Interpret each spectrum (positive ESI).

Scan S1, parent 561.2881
over 50%: 86.0963 [C5H12N+] 89.1072 [C4H13N2+] 202.1914 [C10H24N3O+] 296.0881 [C12H14N3O6+] 515.2813 [C22H39N6O8+ (CH2O2 lost)] 561.2871 [precursor]. 10 to 50%: 209.0558 [C9H9N2O4+] 278.0775 [C12H12N3O5+] 289.2239 [C13H29N4O3+] 306.0728 [C13H12N3O6+] 314.0986 [C12H16N3O7+] 324.0828 342.0931 [C13H16N3O8+] 543.2759 [C23H39N6O9+ (H2O lost)].
Likely formula C23H40N6O10 ([M+H]+, ion C23H41N6O10+). tR 2.2 min.

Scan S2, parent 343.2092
over 50%: 70.0655 [C4H8N+]. 10 to 50%: 72.0811 [C4H10N+] 175.1204 272.1748 [C14H20N6+•]. up to 10%: 86.0969 [C5H12N+] 110.0720 [C5H8N3+] 112.0876 [C5H10N3+] 113.0717 [C5H9N2O+] 115.0875 [C5H11N2O+] 155.0828 185.1052 229.1317 254.1636 343.2117 [precursor].
Level 4: C14H27N6O4+. tR 2.2 min.

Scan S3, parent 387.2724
over 50%: 70.0652 [C4H8N+] 211.1558 [C10H19N4O+]. 10 to 50%: 71.0492 [C4H7O+] 72.0808 [C4H10N+] 112.0870 [C5H10N3+] 140.0820 [C6H10N3O+] 157.1086 [C6H13N4O+] 169.1339 [C9H17N2O+] 183.1496 [C10H19N2O+] 228.1825 [C10H22N5O+] 257.1613 [C11H21N4O3+] 274.1882 [C11H24N5O3+] 387.2724 [precursor]. up to 10%: 256.1772 [C11H22N5O2+].
Composition C17H35N6O4+; not identified further. Class: Polypeptides. tR 2.2 min.

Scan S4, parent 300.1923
over 50%: 70.0650 [C4H8N+] 86.0963 [C5H12N+]. 10 to 50%: 71.0684 72.0807 [C4H10N+] 185.1649 [C10H21N2O+]. up to 10%: 69.0698 [C5H9+] 87.0997 129.1023 183.1498 [C10H19N2O+] 184.1530 189.1238 213.1591.
Likely formula C14H25N3O4 ([M+H]+, ion C14H26N3O4+). tR 2.2 min.
Chance of each structure for C14H25N3O4 [M+H]+: Pro-Ile-Ala, CCC(C)C(NC(=O)C1CCCN1)C(=O)NC(C)C(=O)O, p=0.39; Ile-Ala-Pro, CCC(C)C(N)C(=O)NC(C)C(=O)N1CCCC1C(=O)O, p=0.03; none of these, p=0.58

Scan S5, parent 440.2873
over 50%: 70.0650 [C4H8N+] 169.1335 [C9H17N2O+]. 10 to 50%: 72.0807 [C4H10N+] 98.0599 [C5H8NO+] 126.0548 [C6H8NO2+] 129.1021 [C6H13N2O+] 130.0861 [C6H12NO2+] 147.1127 [C6H15N2O2+] 197.1283 [C10H17N2O2+] 213.1234 [C10H17N2O3+] 246.1812 [C11H24N3O3+] 312.1920 [C15H26N3O4+] 343.2339 [C16H31N4O4+ (C5H7NO lost)] 440.2863 [precursor].
Composition C21H38N5O5+; not identified further. Class: Polypeptides. tR 2.3 min.

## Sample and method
Source: Burkholderia
Mass spectrometer: Orbitrap ID-X
Genotype: empty vector control
Method: Orbitrap ID-X LC-MS/MS
Extract: XAD resin
Data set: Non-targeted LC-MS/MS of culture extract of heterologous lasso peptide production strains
